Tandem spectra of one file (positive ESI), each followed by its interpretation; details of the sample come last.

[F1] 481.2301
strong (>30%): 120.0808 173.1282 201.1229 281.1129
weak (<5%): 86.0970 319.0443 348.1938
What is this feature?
Likely formula C22H32N4O8 ([M+H]+, ion C22H33N4O8+). Likely class: Polypeptides. Estimated probability 0.99. Elutes at 256 s.
Ranked candidates for C22H32N4O8 [M+H]+: CC(C)CC(NC(=O)C(N)CO)C(=O)NC(Cc1ccccc1)C(=O)NC(CC(=O)O)C(=O)O (in silico): 15%; CCC(C)C(NC(=O)C(N)CO)C(=O)NC(Cc1ccccc1)C(=O)NC(CC(=O)O)C(=O)O (in silico): 6%; not listed: 79%
Fragment ions: 86.0970 C5H12N+; 120.0808 C8H10N+; 173.1282 C8H17N2O2+; 201.1229 C9H17N2O3+; 281.1129 C13H17N2O5+

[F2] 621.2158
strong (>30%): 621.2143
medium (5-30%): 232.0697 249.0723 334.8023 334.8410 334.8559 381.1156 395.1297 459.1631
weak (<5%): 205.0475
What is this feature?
Likely formula C28H38O14 ([M+Na]+, ion C28H38NaO14+). Likely class: Lignan glycosides. Estimated probability 0.94. Elutes at 256 s.
Ranked candidates for C28H38O14 [M+Na]+: COc1cc(C=CCO)cc(OC)c1OC(CO)C(O)c1cc(OC)c(OC2OC(CO)C(O)C(O)C2O)c(OC)c1: 44%; COc1cc(C(O)C(COC2OC(CO)C(O)C(O)C2O)Oc2c(OC)cc(CC=CO)cc2OC)cc(OC)c1O: 4%; COc1cc(OC(CO)C(O)c2cc(OC)c(OC3OC(CO)C(O)C(O)C3O)c(OC)c2)c(OC)cc1C=CCO: 4%; not listed: 48%
Fragment ions: 205.0475 C9H10NaO4+; 232.0697 C11H13NaO4+•; 249.0723 C11H14NaO5+; 395.1297 C17H24NaO9+; 459.1631 C22H28NaO9+; 621.2143 precursor

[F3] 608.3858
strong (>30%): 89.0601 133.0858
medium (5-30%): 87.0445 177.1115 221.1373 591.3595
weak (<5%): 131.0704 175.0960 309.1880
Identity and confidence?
Formula C26H54O14, ion [M+NH4]+. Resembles HO-PEG13-OH (OCCOCCOCCOCCOCCOCCOCCOCCOCCOCCOCCOCCOCCO) but not peak for peak; possibly an isomer. Elutes at 257 s.
Fragment ions: 87.0445 C4H7O2+; 89.0601 C4H9O2+; 133.0858 C6H13O3+; 177.1115 C8H17O4+; 221.1373 C10H21O5+

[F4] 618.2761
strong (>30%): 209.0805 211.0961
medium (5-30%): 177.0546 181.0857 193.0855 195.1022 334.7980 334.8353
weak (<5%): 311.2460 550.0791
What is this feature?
Likely formula C28H40O14 ([M+NH4]+, ion C28H44NO14+). Estimated probability 0.98. Elutes at 259 s.
Ranked candidates for C28H40O14 [M+NH4]+: COc1cc(C(OC2OC(CO)C(O)C(O)C2O)C(CO)Oc2c(OC)cc(CCCO)cc2OC)cc(OC)c1O (in silico): 6%; COc1cc(CCCO)cc(OC)c1OC(CO)C(O)c1cc(OC)c(OC2OC(CO)C(O)C(O)C2O)c(OC)c1 (in silico): 4%; COc1cc(C(O)C(COC2OC(CO)C(O)C(O)C2O)Oc2c(OC)cc(CCCO)cc2OC)cc(OC)c1O (in silico): 3%; not listed: 87%
Fragment ions: 177.0546 C10H9O3+; 181.0857 C10H13O3+; 193.0855 C11H13O3+; 195.1022 C11H15O3+; 209.0805 C11H13O4+; 211.0961 C11H15O4+

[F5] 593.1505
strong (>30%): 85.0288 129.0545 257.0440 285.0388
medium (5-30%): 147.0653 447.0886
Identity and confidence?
Likely formula C27H28O15 ([M+H]+, ion C27H29O15+). Estimated probability 0.94. Elutes at 262 s.
Ranked candidates for C27H28O15 [M+H]+: CC1OC(OCC2OC(Oc3ccc4c(c3)oc3c5ccc(O)c(O)c5oc(=O)c43)C(O)C(O)C2O)C(O)C(O)C1O (in silico): 9%; CC1OC(OC2C(Oc3ccc4c(c3)oc3c5ccc(O)c(O)c5oc(=O)c43)OC(CO)C(O)C2O)C(O)C(O)C1O (in silico): 3%; not listed: 88%
Fragment ions: 85.0288 C4H5O2+; 129.0545 C6H9O3+; 147.0653 C6H11O4+; 257.0440 C14H9O5+; 285.0388 C15H9O6+

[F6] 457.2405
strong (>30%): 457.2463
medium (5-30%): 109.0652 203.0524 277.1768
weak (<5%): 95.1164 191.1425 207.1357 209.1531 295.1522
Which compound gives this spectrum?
Unassigned. Elutes at 264 s.

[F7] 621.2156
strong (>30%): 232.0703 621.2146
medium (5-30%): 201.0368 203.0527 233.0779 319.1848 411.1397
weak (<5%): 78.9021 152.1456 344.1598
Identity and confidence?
Likely formula C28H38O14 ([M+Na]+, ion C28H38NaO14+). Estimated probability 0.97. Elutes at 264 s.
Ranked candidates for C28H38O14 [M+Na]+: COc1cc(C(OC2OC(CO)C(O)C(O)C2O)C(CO)Oc2c(OC)cc(C=CCO)cc2OC)cc(OC)c1O: 49%; COc1cc(C(O)C(COC2OC(CO)C(O)C(O)C2O)Oc2c(OC)cc(CC=CO)cc2OC)cc(OC)c1O: 10%; COc1cc(C(O)C(COC2C(O)OC(CO)C(O)C2O)Oc2c(OC)cc(C=CCO)cc2OC)cc(OC)c1O: 4%; not listed: 37%
Fragment ions: 201.0368 C6H10NaO6+; 203.0527 C6H12NaO6+; 232.0703 C11H13NaO4+•; 233.0779 C11H14NaO4+; 411.1397 C21H24NaO7+; 621.2146 precursor

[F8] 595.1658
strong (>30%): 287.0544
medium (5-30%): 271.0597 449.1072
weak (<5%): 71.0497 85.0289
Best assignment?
Composition C27H31O15+; not identified further. Likely class: Flavonoids. Estimated probability 1.00. Elutes at 266 s.
Fragment ions: 85.0289 C4H5O2+; 271.0597 C15H11O5+; 287.0544 C15H11O6+; 449.1072 C21H21O11+

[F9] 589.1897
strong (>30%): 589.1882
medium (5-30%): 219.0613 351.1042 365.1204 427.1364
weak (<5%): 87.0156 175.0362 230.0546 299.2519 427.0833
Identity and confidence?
Likely formula C27H34O13 ([M+Na]+, ion C27H34NaO13+). Estimated probability 0.99. Elutes at 268 s.
Fragment ions: 175.0362 C8H8NaO3+; 230.0546 C11H11NaO4+•; 351.1042 C15H20NaO8+; 365.1204 C16H22NaO8+; 427.0833 C16H20NaO12+; 427.1364 C21H24NaO8+; 589.1882 precursor

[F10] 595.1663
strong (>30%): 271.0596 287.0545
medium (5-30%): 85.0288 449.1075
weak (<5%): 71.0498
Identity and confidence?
Composition C27H31O15+; not identified further. Likely class: Flavonoids. Estimated probability 1.00. Elutes at 268 s.
Fragment ions: 85.0288 C4H5O2+; 271.0596 C15H11O5+; 287.0545 C15H11O6+; 449.1075 C21H21O11+

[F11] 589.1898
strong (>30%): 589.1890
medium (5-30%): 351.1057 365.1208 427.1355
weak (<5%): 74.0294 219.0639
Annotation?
Likely formula C27H34O13 ([M+Na]+, ion C27H34NaO13+). Likely class: Lignan glycosides. Estimated probability 0.99. Elutes at 269 s.
Fragment ions: 427.1355 C21H24NaO8+; 589.1890 precursor

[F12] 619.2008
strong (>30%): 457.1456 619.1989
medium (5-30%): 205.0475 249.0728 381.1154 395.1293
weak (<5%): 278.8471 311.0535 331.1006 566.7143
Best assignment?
Likely formula C28H36O14 ([M+Na]+, ion C28H36NaO14+). Likely class: Lignan glycosides. Estimated probability 0.98. Elutes at 269 s.
Ranked candidates for C28H36O14 [M+Na]+: COc1cc(C=CC=O)cc(OC)c1OC(CO)C(O)c1cc(OC)c(OC2OC(CO)C(O)C(O)C2O)c(OC)c1 (in silico): 11%; not listed: 89%
Fragment ions: 205.0475 C9H10NaO4+; 249.0728 C11H14NaO5+; 381.1154 C16H22NaO9+; 395.1293 C17H24NaO9+; 457.1456 C22H26NaO9+; 619.1989 precursor

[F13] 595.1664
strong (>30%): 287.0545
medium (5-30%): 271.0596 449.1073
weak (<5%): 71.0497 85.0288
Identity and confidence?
Composition C27H31O15+; not identified further. Likely class: Flavonoids. Estimated probability 1.00. Elutes at 269 s.
Fragment ions: 85.0288 C4H5O2+; 271.0596 C15H11O5+; 287.0545 C15H11O6+; 449.1073 C21H21O11+

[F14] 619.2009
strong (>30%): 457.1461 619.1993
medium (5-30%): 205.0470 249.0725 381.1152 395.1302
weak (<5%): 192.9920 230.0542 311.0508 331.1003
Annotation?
Likely formula C28H36O14 ([M+Na]+, ion C28H36NaO14+). Likely class: Lignan glycosides. Estimated probability 0.99. Elutes at 270 s.
Ranked candidates for C28H36O14 [M+Na]+: COc1cc(C=CC=O)cc(OC)c1OC(CO)C(O)c1cc(OC)c(OC2OC(CO)C(O)C(O)C2O)c(OC)c1 (in silico): 11%; not listed: 89%
Fragment ions: 205.0470 C9H10NaO4+; 230.0542 C11H11NaO4+•; 249.0725 C11H14NaO5+; 381.1152 C16H22NaO9+; 395.1302 C17H24NaO9+; 457.1461 C22H26NaO9+; 619.1993 precursor

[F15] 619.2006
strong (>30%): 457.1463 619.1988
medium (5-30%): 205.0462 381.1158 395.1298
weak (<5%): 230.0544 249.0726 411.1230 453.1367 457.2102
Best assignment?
Likely formula C28H36O14 ([M+Na]+, ion C28H36NaO14+). Likely class: Lignan glycosides. Estimated probability 0.99. Elutes at 271 s.
Ranked candidates for C28H36O14 [M+Na]+: COc1cc(C=CC=O)cc(OC)c1OC(CO)C(O)c1cc(OC)c(OC2OC(CO)C(O)C(O)C2O)c(OC)c1 (in silico): 11%; not listed: 89%
Fragment ions: 205.0462 C9H10NaO4+; 230.0544 C11H11NaO4+•; 249.0726 C11H14NaO5+; 395.1298 C17H24NaO9+; 457.1463 C22H26NaO9+; 457.2102 C22H33O10+; 619.1988 precursor

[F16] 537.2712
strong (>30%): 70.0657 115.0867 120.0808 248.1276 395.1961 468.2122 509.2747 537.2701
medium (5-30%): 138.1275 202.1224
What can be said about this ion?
Likely formula C29H36N4O6 ([M+H]+, ion C29H37N4O6+). Likely class: Carboxylic acids and derivatives. Estimated probability 0.98. Elutes at 272 s.
Fragment ions: 70.0657 C4H8N+; 115.0867 C5H11N2O+; 120.0808 C8H10N+; 138.1275 C9H16N+; 202.1224 C13H16NO+; 248.1276 C14H18NO3+; 395.1961 C23H27N2O4+; 468.2122 C25H30N3O6+; 509.2747 C28H37N4O5+; 537.2701 precursor

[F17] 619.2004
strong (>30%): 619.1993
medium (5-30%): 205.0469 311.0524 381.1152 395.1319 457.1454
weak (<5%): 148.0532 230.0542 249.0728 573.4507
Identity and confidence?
Likely formula C28H36O14 ([M+Na]+, ion C28H36NaO14+). Likely class: Lignan glycosides. Estimated probability 0.98. Elutes at 275 s.
Ranked candidates for C28H36O14 [M+Na]+: COc1cc(C=CC=O)cc(OC)c1OC(CO)C(O)c1cc(OC)c(OC2OC(CO)C(O)C(O)C2O)c(OC)c1 (in silico): 11%; not listed: 89%
Fragment ions: 205.0469 C9H10NaO4+; 249.0728 C11H14NaO5+; 311.0524 C15H12NaO6+; 381.1152 C16H22NaO9+; 457.1454 C22H26NaO9+; 619.1993 precursor

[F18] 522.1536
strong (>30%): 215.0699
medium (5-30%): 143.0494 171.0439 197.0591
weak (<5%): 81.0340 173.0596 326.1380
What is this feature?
No annotation. Elutes at 278 s.

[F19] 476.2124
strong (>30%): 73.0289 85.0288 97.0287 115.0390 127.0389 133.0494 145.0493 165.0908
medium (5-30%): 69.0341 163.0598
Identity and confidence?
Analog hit: Glucopyranoside, 2-phenylethyl 2-O-beta-D-xylopyranosyl- | OCC1OC(OCCc2ccccc2)C(OC2OCC(O)C(O)C2O)C(O)C1O | [M+NH4]+ | delta +42.0106 | +C2H2O. That gives C21H30O11 ([M+NH4]+). Reads as an acetyl group added. Treat the relationship as a lead only. Elutes at 285 s.
Fragment ions: 69.0341 C4H5O+; 73.0289 C3H5O2+; 85.0288 C4H5O2+; 97.0287 C5H5O2+; 115.0390 C5H7O3+; 127.0389 C6H7O3+; 133.0494 C5H9O4+; 145.0493 C6H9O4+; 163.0598 C6H11O5+

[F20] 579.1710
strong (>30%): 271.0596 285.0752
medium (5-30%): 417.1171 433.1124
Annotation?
Likely formula C27H30O14 ([M+H]+, ion C27H31O14+). Estimated probability 0.96. Elutes at 289 s.
Fragment ions: 271.0596 C15H11O5+; 285.0752 C16H13O5+; 417.1171 C21H21O9+; 433.1124 C21H21O10+

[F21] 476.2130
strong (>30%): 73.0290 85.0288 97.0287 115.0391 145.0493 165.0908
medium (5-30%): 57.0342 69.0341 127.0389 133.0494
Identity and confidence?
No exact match. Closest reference: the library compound, CC(C)=CCc1cc(OC2OC(COC3OCC(O)(CO)C3O)C(O)C(O)C2O)ccc1O ([M+NH4]+ 490.2283), shifted by -14.0157 (-CH2). Likely C21H30O11, observed as [M+NH4]+. The scaffold is a hypothesis. Elutes at 290 s.
Fragment ions: 57.0342 C3H5O+; 69.0341 C4H5O+; 73.0290 C3H5O2+; 85.0288 C4H5O2+; 97.0287 C5H5O2+; 115.0391 C5H7O3+; 127.0389 C6H7O3+; 133.0494 C5H9O4+; 145.0493 C6H9O4+; 165.0908 C10H13O2+

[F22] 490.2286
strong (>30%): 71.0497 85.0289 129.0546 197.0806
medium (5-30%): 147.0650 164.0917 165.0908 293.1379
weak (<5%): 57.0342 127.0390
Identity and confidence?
Level 3: related to the [M+NH4]+ ion of Lusitanicoside, C=CCc1ccc(OC2OC(COC3OC(C)C(O)C(O)C3O)C(O)C(O)C2O)cc1, with +CH2O (+30.0106 Da). So [M+NH4]+ of C22H32O11. The formula is firmer than the structure. Elutes at 290 s.
Fragment ions: 57.0342 C3H5O+; 71.0497 C4H7O+; 85.0289 C4H5O2+; 127.0390 C6H7O3+; 129.0546 C6H9O3+; 147.0650 C6H11O4+; 164.0917 C6H14NO4+; 165.0908 C10H13O2+

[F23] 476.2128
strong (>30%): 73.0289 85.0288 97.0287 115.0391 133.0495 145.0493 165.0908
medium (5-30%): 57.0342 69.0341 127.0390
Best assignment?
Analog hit: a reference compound | CC(C)=CCc1cc(OC2OC(COC3OCC(O)(CO)C3O)C(O)C(O)C2O)ccc1O | [M+NH4]+ | delta -14.0157 | -CH2. That gives C21H30O11 ([M+NH4]+). Treat the relationship as a lead only. Elutes at 291 s.
Fragment ions: 57.0342 C3H5O+; 69.0341 C4H5O+; 73.0289 C3H5O2+; 85.0288 C4H5O2+; 97.0287 C5H5O2+; 115.0391 C5H7O3+; 127.0390 C6H7O3+; 133.0495 C5H9O4+; 145.0493 C6H9O4+; 165.0908 C10H13O2+

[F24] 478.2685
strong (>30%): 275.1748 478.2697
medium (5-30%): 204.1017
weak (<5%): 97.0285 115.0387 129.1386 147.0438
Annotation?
Not annotated. Elutes at 292 s.

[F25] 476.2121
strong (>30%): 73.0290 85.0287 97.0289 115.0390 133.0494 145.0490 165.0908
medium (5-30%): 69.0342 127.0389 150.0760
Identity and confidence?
Composition C21H34NO11+; not identified further. Likely class: Organooxygen compounds. Estimated probability 1.00. Elutes at 292 s.
Fragment ions: 69.0342 C4H5O+; 73.0290 C3H5O2+; 85.0287 C4H5O2+; 97.0289 C5H5O2+; 115.0390 C5H7O3+; 127.0389 C6H7O3+; 133.0494 C5H9O4+; 145.0490 C6H9O4+; 150.0760 C5H12NO4+; 165.0908 C10H13O2+

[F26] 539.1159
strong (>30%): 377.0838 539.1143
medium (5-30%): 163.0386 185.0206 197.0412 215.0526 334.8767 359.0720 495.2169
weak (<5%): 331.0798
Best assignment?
Putatively Isochlorogenic acid A (C25H24O12, [M+Na]+): O=C(C=Cc1ccc(O)c(O)c1)OC1CC(O)(C(=O)O)CC(OC(=O)C=Cc2ccc(O)c(O)c2)C1O Regioisomers cannot be ruled out by MS2. (Organic oxygen compounds / Organooxygen compounds). Elutes at 294 s.
Fragment ions: 163.0386 C9H7O3+ caffeoyl acylium; 185.0206 C9H6NaO3+; 197.0412 C7H10NaO5+; 215.0526 C7H12NaO6+; 359.0720 C16H16NaO8+; 377.0838 C16H18NaO9+; 539.1143 precursor

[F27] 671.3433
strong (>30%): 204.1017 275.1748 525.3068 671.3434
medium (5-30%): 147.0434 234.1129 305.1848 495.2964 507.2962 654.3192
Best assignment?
Likely formula C38H46N4O7 ([M+H]+, ion C38H47N4O7+). Likely class: Cinnamic acids and derivatives. Estimated probability 0.96. Elutes at 294 s.
Ranked candidates for C38H46N4O7 [M+H]+: COc1cc(C=CC(=O)NCCCN(CCCCNCCCNC(=O)C=Cc2ccc(O)cc2)C(=O)C=Cc2ccc(O)cc2)ccc1O (in silico): 9%; COc1cc(C=CC(=O)N(CCCCNCCCNC(=O)C=Cc2ccc(O)cc2)CCCNC(=O)C=Cc2ccc(O)cc2)ccc1O (in silico): 6%; not listed: 85%
Fragment ions: 147.0434 C9H7O2+; 204.1017 C12H14NO2+; 234.1129 C13H16NO3+; 275.1748 C16H23N2O2+; 305.1848 C17H25N2O3+; 495.2964 C28H39N4O4+; 507.2962 C29H39N4O4+; 525.3068 C29H41N4O5+; 654.3192 C38H44N3O7+; 671.3434 precursor

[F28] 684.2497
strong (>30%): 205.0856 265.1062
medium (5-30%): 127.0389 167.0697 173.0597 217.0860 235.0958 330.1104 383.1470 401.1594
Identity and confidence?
Likely formula C31H38O16 ([M+NH4]+, ion C31H42NO16+). Likely class: Lignan glycosides. Estimated probability 0.98. Elutes at 294 s.
Ranked candidates for C31H38O16 [M+NH4]+: COc1cc(C2OCC3C(c4cc(OC)c(OC5OC(COC(=O)CC(=O)O)C(O)C(O)C5O)c(OC)c4)OCC23)cc(OC)c1O (in silico): 22%; not listed: 78%
Fragment ions: 127.0389 C6H7O3+; 167.0697 C9H11O3+; 173.0597 C11H9O2+; 205.0856 C12H13O3+; 217.0860 C13H13O3+; 235.0958 C13H15O4+; 265.1062 C14H17O5+; 383.1470 C22H23O6+; 401.1594 C22H25O7+

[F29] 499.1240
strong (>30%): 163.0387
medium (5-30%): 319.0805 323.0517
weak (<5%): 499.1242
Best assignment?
Unknown. Elutes at 297 s.

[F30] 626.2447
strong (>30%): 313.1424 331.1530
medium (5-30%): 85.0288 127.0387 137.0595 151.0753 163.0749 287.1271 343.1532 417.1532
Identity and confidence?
Likely formula C29H36O14 ([M+NH4]+, ion C29H40NO14+). Estimated probability 0.93. Elutes at 298 s.
Ranked candidates for C29H36O14 [M+NH4]+: COc1cc(C2Oc3c(OC)cc(CCCO)cc3C2COC2OC(COC(=O)CC(=O)O)C(O)C(O)C2O)ccc1O (in silico): 21%; not listed: 79%
Fragment ions: 85.0288 C4H5O2+; 127.0387 C6H7O3+; 137.0595 C8H9O2+; 151.0753 C9H11O2+; 163.0749 C10H11O2+; 287.1271 C17H19O4+; 313.1424 C19H21O4+; 331.1530 C19H23O5+; 343.1532 C20H23O5+; 417.1532 C22H25O8+

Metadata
Organism: Leucanthemum
Instrument: Orbitrap Fusion
Sample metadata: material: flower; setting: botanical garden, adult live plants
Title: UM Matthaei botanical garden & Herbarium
